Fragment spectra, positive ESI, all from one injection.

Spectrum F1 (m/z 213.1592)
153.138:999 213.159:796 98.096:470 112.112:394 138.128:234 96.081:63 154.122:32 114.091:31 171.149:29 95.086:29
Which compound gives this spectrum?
Main product ions: 153.138 C9H17N2+, 98.096 C6H12N+. Ion formula C11H21N2O2+; adduct and structure open. It comes off at 2183 s.

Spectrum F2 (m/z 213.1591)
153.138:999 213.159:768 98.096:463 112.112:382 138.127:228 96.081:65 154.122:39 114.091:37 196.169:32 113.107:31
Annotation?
Peaks explained: 153.138 C9H17N2+, 138.127 C9H16N+, 112.112 C7H14N+, 98.096 C6H12N+. Ion formula C11H21N2O2+; adduct and structure open. It comes off at 2101 s.

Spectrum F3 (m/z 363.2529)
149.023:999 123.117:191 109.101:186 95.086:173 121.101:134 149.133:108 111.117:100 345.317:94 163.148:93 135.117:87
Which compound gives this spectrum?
Likely formula C22H34O4 ([M+H]+, ion C22H35O4+). Likely class: Benzene and substituted derivatives. It comes off at 1681 s.

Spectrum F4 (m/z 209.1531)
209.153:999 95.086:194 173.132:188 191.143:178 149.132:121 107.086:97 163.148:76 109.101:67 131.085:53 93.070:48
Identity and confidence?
Fragments: 191.143 C13H19O+, 173.132 C13H17+, 149.132 C11H17+, 95.086 C7H11+. Ion formula C13H21O2+; adduct and structure open. It comes off at 1711 s.

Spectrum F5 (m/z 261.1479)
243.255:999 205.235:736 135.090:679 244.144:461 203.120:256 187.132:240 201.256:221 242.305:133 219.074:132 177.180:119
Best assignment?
Unknown. It comes off at 2106 s.

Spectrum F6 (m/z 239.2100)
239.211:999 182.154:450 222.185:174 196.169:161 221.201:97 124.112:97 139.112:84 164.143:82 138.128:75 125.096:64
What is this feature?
Ion formula C14H27N2O+; adduct and structure open. It comes off at 1921 s.

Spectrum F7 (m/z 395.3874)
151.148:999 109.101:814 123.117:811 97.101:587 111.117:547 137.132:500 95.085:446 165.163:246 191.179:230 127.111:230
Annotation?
Likely formula C26H50O2 ([M+H]+, ion C26H51O2+). It comes off at 2032 s.

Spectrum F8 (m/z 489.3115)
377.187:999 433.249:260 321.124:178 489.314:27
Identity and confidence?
Likely formula C29H45O4P ([M+H]+, ion C29H46O4P+). It comes off at 2054 s.
Candidates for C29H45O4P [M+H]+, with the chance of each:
bis(2,4-ditert-butylphenyl) methyl phosphate, COP(=O)(Oc1ccc(C(C)(C)C)cc1C(C)(C)C)Oc1ccc(C(C)(C)C)cc1C(C)(C)C (0.20)
not listed (0.80)

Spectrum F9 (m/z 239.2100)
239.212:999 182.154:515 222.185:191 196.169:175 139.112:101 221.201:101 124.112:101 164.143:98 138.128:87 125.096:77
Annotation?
Main product ions: 222.185 C14H24NO+, 221.201 C14H25N2+, 196.169 C12H22NO+, 182.154 C11H20NO+, 139.112 C9H15O+, 124.112 C8H14N+. Ion formula C14H27N2O+; adduct and structure open. It comes off at 1729 s.

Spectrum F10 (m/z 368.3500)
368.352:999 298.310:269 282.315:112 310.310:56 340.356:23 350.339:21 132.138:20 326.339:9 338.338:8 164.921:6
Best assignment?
Main product ions: 310.310 C20H40NO+, 298.310 C19H40NO+, 282.315 C19H40N+. Ion formula C23H46NO2+; adduct and structure open. It comes off at 2175 s.

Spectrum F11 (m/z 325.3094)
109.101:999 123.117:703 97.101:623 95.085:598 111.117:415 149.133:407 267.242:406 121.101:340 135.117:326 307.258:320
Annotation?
Peaks explained: 123.117 C9H15+, 109.101 C8H13+, 97.101 C7H13+. Ion formula C21H41O2+; adduct and structure open. It comes off at 1937 s.

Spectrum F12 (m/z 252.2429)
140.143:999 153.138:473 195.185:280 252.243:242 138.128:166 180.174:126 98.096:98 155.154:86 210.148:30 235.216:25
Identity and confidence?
Fragments: 153.138 C9H17N2+, 140.143 C9H18N+. Likely formula C15H29N3 ([M+H]+, ion C15H30N3+). It comes off at 1782 s.

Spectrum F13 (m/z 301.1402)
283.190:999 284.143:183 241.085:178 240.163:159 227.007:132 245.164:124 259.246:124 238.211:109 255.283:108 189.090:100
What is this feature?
No confident match or formula. It comes off at 1868 s.

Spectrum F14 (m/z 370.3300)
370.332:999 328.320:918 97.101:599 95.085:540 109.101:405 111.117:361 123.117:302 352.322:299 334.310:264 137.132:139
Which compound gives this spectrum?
Likely formula C22H43NO3 ([M+H]+, ion C22H44NO3+). It comes off at 2172 s.

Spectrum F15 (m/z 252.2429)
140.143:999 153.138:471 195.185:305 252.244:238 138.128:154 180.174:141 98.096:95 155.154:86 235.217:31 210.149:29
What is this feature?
Likely formula C15H29N3 ([M+H]+, ion C15H30N3+). It comes off at 2122 s.

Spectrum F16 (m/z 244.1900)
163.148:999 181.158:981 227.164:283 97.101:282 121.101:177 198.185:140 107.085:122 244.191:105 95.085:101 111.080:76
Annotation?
Ion formula C13H26NO3+; adduct and structure open. It comes off at 1814 s.

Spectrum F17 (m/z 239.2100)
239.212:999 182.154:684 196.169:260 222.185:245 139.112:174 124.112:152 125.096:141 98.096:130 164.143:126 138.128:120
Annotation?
Ion formula C14H27N2O+; adduct and structure open. It comes off at 2149 s.

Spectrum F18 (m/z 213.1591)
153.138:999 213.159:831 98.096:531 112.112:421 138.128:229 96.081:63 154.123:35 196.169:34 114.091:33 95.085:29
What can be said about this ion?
Ion formula C11H21N2O2+; adduct and structure open. It comes off at 2016 s.

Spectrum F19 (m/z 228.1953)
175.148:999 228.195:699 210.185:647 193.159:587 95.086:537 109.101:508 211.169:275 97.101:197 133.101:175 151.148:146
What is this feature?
Fragments: 211.169 C13H23O2+, 210.185 C13H24NO+, 193.159 C13H21O+, 175.148 C13H19+, 109.101 C8H13+, 95.086 C7H11+. Ion formula C13H26NO2+; adduct and structure open. Likely class: Fatty Acyls. It comes off at 1806 s.

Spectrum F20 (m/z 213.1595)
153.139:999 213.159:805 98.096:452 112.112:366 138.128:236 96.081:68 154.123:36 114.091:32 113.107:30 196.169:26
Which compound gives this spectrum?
Likely formula C11H20N2O2 ([M+H]+, ion C11H21N2O2+). It comes off at 1676 s.

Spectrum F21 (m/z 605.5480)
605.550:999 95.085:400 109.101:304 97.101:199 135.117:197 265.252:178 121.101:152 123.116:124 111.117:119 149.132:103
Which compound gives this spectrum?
Likely formula C39H74O5 ([M+H-H2O]+, ion C39H73O4+). Likely class: Glycerolipids. It comes off at 2140 s.

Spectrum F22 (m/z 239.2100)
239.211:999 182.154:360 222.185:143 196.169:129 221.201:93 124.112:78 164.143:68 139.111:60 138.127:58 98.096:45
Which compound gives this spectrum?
Ion formula C14H27N2O+; adduct and structure open. It comes off at 1855 s.

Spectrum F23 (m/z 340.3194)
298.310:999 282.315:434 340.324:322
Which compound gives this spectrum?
Ion formula C21H42NO2+; adduct and structure open. It comes off at 1791 s.

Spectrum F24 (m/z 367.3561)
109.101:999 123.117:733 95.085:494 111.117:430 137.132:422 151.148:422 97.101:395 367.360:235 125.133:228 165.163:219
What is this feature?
Likely formula C24H46O2 ([M+H]+, ion C24H47O2+). It comes off at 1774 s.

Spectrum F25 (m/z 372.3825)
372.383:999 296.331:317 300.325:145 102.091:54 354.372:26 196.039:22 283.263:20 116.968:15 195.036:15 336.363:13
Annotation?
Assigned ions: 354.372 C23H48NO+, 300.325 C19H42NO+, 296.331 C20H42N+, 102.091 C5H12NO+. Likely formula C23H49NO2 ([M+H]+, ion C23H50NO2+). It comes off at 1878 s.

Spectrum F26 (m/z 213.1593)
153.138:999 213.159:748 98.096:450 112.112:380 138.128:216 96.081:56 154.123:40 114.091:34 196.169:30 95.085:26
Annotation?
Ion formula C11H21N2O2+; adduct and structure open. It comes off at 1929 s.

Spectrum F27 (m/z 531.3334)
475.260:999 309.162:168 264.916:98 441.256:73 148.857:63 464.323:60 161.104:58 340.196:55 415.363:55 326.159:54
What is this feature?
Unknown. It comes off at 1871 s.

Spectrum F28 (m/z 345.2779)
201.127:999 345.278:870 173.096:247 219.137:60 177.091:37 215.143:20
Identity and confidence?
Ion formula C23H37O2+; adduct and structure open. It comes off at 1869 s.

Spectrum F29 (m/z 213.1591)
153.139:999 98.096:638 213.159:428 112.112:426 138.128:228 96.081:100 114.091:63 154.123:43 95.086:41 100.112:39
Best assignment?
Ion formula C11H21N2O2+; adduct and structure open. It comes off at 1810 s.

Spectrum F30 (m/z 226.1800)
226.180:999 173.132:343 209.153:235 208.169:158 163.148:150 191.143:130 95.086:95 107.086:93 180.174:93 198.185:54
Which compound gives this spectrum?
Ion formula C13H24NO2+; adduct and structure open. It comes off at 1704 s.

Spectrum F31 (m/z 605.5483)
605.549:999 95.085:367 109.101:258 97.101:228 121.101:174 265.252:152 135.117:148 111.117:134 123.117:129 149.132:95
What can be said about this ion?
Likely formula C39H74O5 ([M+H-H2O]+, ion C39H73O4+). Likely class: Glycerolipids. It comes off at 1979 s.

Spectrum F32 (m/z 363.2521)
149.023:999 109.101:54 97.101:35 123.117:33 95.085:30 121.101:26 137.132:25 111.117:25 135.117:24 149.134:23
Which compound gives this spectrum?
Assigned ions: 149.023 C8H5O3+, 109.101 C8H13+. Likely formula C22H34O4 ([M+H]+, ion C22H35O4+). Likely class: Benzene and substituted derivatives. It comes off at 1744 s.

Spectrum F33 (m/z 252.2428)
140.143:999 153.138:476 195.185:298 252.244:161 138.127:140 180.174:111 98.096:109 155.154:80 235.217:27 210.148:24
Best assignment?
Likely formula C15H29N3 ([M+H]+, ion C15H30N3+). It comes off at 2058 s.

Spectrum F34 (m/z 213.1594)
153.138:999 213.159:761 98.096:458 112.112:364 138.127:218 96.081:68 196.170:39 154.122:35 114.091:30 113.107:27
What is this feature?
Fragment formulas: 153.138 C9H17N2+, 112.112 C7H14N+, 98.096 C6H12N+. Likely formula C11H20N2O2 ([M+H]+, ion C11H21N2O2+). It comes off at 1748 s.

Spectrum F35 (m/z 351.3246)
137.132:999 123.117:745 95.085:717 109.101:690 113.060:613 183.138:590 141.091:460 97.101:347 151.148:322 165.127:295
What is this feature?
Peaks explained: 137.132 C10H17+, 123.117 C9H15+, 109.101 C8H13+, 95.085 C7H11+. Ion formula C23H43O2+; adduct and structure open. It comes off at 2167 s.

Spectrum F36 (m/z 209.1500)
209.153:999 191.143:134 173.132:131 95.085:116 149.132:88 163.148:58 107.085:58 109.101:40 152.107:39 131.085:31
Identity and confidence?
Ion formula C13H21O2+; adduct and structure open. It comes off at 1824 s.

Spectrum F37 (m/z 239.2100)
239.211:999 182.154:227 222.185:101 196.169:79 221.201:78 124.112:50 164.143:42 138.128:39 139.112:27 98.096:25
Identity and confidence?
Ion formula C14H27N2O+; adduct and structure open. It comes off at 1997 s.

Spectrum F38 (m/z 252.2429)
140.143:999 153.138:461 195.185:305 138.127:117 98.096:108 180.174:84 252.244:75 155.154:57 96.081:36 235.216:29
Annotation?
Fragment formulas: 195.185 C12H23N2+, 153.138 C9H17N2+, 140.143 C9H18N+, 138.127 C9H16N+. Likely formula C15H29N3 ([M+H]+, ion C15H30N3+). It comes off at 1989 s.

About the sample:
Source: Homo sapiens
Mass spectrometer: LTQ Orbitrap Velos
Preparation in this study: MPLEx chloroform/methanol extraction; lipid (organic) phase analysed by LC-MS/MS on LTQ Orbitrap Velos, positive mode, HSS T3 column.
Sample metadata: material: primary human airway epithelial cells; treatment: icMERS-CoV infection; extract: MPLEx chloroform/methanol, organic phase; method: lipidomics, positive mode, LTQ Orbitrap Velos, HSS T3 column; time: 0 h
Data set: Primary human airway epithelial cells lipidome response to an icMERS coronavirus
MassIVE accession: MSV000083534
